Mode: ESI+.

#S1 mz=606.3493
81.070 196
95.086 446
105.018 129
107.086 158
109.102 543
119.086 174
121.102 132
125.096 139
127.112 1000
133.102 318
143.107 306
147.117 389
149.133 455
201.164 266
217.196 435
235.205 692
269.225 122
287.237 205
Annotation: C29H52NO12+; most likely C29H48O12 as [M+NH4]+. No structure assigned. RT 328 s.
Peak formulas, by exact mass: 287.237 = C20H31O+ | 269.225 = C20H29+ | 235.205 = C16H27O+ | 217.196 = C16H25+ | 201.164 = C15H21+ | 149.133 = C11H17+ | 147.117 = C11H15+ | 143.107 = C8H15O2+ | 133.102 = C10H13+ | 127.112 = C8H15O+ | 125.096 = C8H13O+ | 121.102 = C9H13+ | 119.086 = C9H11+ | 109.102 = C8H13+ | 107.086 = C8H11+ | 105.018 = C3H5O4+ | 95.086 = C7H11+ | 81.070 = C6H9+

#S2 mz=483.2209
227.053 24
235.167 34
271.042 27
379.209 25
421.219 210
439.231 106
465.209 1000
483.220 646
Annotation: C22H36NaO10+; most likely C22H36O10 as [M+Na]+. No structure assigned. RT 328 s.
Peak formulas, by exact mass: 483.220 = C22H36NaO10+ (precursor) | 465.209 = C22H34NaO9+ | 439.231 = C21H36NaO8+ | 421.219 = C21H34NaO7+

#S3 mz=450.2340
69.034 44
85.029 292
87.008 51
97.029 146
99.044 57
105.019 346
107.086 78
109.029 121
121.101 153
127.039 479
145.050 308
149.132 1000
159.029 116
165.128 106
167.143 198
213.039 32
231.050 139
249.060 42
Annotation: C20H36NO10+; most likely C20H32O10 as [M+NH4]+. No structure assigned. RT 333 s.
Peak formulas, by exact mass: 249.060 = C9H13O8+ | 231.050 = C9H11O7+ | 167.143 = C11H19O+ | 165.128 = C11H17O+ | 159.029 = C6H7O5+ | 149.132 = C11H17+ | 145.050 = C6H9O4+ | 121.101 = C9H13+ | 109.029 = C6H5O2+ | 107.086 = C8H11+ | 105.019 = C3H5O4+ | 99.044 = C5H7O2+ | 97.029 = C5H5O2+ | 87.008 = C3H3O3+ | 85.029 = C4H5O2+ | 69.034 = C4H5O+

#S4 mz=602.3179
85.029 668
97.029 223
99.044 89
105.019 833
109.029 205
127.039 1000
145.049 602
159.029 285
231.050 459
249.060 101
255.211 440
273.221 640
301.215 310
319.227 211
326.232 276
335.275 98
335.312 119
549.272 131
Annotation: The ion is C29H48NO12+. RT 335 s.
Peak formulas, by exact mass: 549.272 = C29H41O10+ | 326.232 = C18H32NO4+ | 319.227 = C20H31O3+ | 301.215 = C20H29O2+ | 273.221 = C19H29O+ | 255.211 = C19H27+ | 249.060 = C9H13O8+ | 231.050 = C9H11O7+ | 159.029 = C6H7O5+ | 145.049 = C6H9O4+ | 109.029 = C6H5O2+ | 105.019 = C3H5O4+ | 99.044 = C5H7O2+ | 97.029 = C5H5O2+ | 85.029 = C4H5O2+

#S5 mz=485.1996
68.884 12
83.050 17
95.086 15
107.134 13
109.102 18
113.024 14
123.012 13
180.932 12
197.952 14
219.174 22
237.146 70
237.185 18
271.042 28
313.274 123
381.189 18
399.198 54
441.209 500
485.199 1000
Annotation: C21H34NaO11+; most likely C21H34O11 as [M+Na]+. No structure assigned. RT 342 s.
Peak formulas, by exact mass: 485.199 = C21H34NaO11+ (precursor) | 441.209 = C20H34NaO9+ | 399.198 = C18H32NaO8+ | 271.042 = C9H12NaO8+ | 237.146 = C12H22NaO3+ | 219.174 = C15H23O+

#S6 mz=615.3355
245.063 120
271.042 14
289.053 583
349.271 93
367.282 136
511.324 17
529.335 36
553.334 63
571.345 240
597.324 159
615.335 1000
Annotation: C29H52NaO12+; most likely C29H52O12 as [M+Na]+. No structure assigned. RT 343 s.
Peak formulas, by exact mass: 615.335 = C29H52NaO12+ (precursor) | 597.324 = C29H50NaO11+ | 571.345 = C28H52NaO10+ | 553.334 = C28H50NaO9+ | 529.335 = C26H50NaO9+ | 367.282 = C20H40NaO4+ | 349.271 = C20H38NaO3+ | 289.053 = C9H14NaO9+ | 245.063 = C8H14NaO7+

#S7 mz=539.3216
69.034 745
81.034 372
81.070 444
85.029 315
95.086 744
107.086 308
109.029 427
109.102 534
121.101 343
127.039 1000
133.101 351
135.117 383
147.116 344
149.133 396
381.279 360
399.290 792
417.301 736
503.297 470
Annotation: Tentative composition C29H47O9+. RT 344 s.
Peak formulas, by exact mass: 417.301 = C26H41O4+ | 399.290 = C26H39O3+ | 381.279 = C26H37O2+ | 149.133 = C11H17+ | 147.116 = C11H15+ | 135.117 = C10H15+ | 133.101 = C10H13+ | 121.101 = C9H13+ | 109.102 = C8H13+ | 109.029 = C6H5O2+ | 107.086 = C8H11+ | 95.086 = C7H11+ | 85.029 = C4H5O2+ | 81.070 = C6H9+ | 81.034 = C5H5O+ | 69.034 = C4H5O+

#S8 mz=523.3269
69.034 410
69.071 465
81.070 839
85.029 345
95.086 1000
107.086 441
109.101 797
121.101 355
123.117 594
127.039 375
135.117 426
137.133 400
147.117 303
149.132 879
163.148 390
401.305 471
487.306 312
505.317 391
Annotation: Tentative composition C29H47O8+. RT 345 s.
Peak formulas, by exact mass: 505.317 = C29H45O7+ | 487.306 = C29H43O6+ | 401.305 = C26H41O3+ | 163.148 = C12H19+ | 149.132 = C11H17+ | 147.117 = C11H15+ | 137.133 = C10H17+ | 135.117 = C10H15+ | 123.117 = C9H15+ | 121.101 = C9H13+ | 109.101 = C8H13+ | 107.086 = C8H11+ | 95.086 = C7H11+ | 85.029 = C4H5O2+ | 81.070 = C6H9+ | 69.071 = C5H9+ | 69.034 = C4H5O+

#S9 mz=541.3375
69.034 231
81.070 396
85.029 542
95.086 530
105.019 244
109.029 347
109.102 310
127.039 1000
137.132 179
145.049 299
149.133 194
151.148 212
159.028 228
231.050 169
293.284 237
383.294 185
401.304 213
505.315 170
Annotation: The ion is C29H49O9+. RT 351 s.
Peak formulas, by exact mass: 505.315 = C29H45O7+ | 401.304 = C26H41O3+ | 383.294 = C26H39O2+ | 293.284 = C20H37O+ | 231.050 = C9H11O7+ | 159.028 = C6H7O5+ | 151.148 = C11H19+ | 149.133 = C11H17+ | 145.049 = C6H9O4+ | 137.132 = C10H17+ | 109.102 = C8H13+ | 109.029 = C6H5O2+ | 105.019 = C3H5O4+ | 95.086 = C7H11+ | 85.029 = C4H5O2+ | 81.070 = C6H9+ | 69.034 = C4H5O+

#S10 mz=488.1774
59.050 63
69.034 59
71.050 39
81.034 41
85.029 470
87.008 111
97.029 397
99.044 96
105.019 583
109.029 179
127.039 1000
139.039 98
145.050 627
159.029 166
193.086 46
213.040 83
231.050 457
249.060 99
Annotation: C21H30NO12+; most likely C21H26O12 as [M+NH4]+. No structure assigned. RT 353 s.
Peak formulas, by exact mass: 249.060 = C9H13O8+ | 231.050 = C9H11O7+ | 213.040 = C9H9O6+ | 193.086 = C11H13O3+ | 159.029 = C6H7O5+ | 145.050 = C6H9O4+ | 139.039 = C7H7O3+ | 109.029 = C6H5O2+ | 105.019 = C3H5O4+ | 99.044 = C5H7O2+ | 97.029 = C5H5O2+ | 87.008 = C3H3O3+ | 85.029 = C4H5O2+ | 81.034 = C5H5O+ | 69.034 = C4H5O+ | 59.050 = C3H7O+

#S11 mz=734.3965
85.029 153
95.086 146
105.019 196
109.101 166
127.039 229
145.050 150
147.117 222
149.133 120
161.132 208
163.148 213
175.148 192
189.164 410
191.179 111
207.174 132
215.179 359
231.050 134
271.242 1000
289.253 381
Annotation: C35H60NO15+; most likely C35H56O15 as [M+NH4]+. No structure assigned. RT 359 s.
Peak formulas, by exact mass: 289.253 = C20H33O+ | 271.242 = C20H31+ | 231.050 = C9H11O7+ | 215.179 = C16H23+ | 207.174 = C14H23O+ | 191.179 = C14H23+ | 189.164 = C14H21+ | 175.148 = C13H19+ | 163.148 = C12H19+ | 161.132 = C12H17+ | 149.133 = C11H17+ | 147.117 = C11H15+ | 145.050 = C6H9O4+ | 109.101 = C8H13+ | 105.019 = C3H5O4+ | 95.086 = C7H11+ | 85.029 = C4H5O2+

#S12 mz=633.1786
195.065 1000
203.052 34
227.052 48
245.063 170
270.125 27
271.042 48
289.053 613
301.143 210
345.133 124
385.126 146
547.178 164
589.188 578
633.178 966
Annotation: C28H34NaO15+; most likely C28H34O15 as [M+Na]+. No structure assigned. RT 360 s.
Peak formulas, by exact mass: 633.178 = C28H34NaO15+ (precursor) | 589.188 = C27H34NaO13+ | 547.178 = C25H32NaO12+ | 385.126 = C19H22NaO7+ | 345.133 = C19H21O6+ | 301.143 = C18H21O4+ | 289.053 = C9H14NaO9+ | 271.042 = C9H12NaO8+ | 245.063 = C8H14NaO7+ | 227.052 = C8H12NaO6+ | 195.065 = C10H11O4+

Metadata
Source: Origanum
MS platform: Orbitrap Fusion
Study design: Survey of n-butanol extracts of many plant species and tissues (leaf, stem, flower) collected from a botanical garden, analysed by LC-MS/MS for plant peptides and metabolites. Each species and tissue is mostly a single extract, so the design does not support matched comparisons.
Material: leaf
Setting: botanical garden, adult live plants
Project: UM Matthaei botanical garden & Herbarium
Tags: Plant peptides
Repository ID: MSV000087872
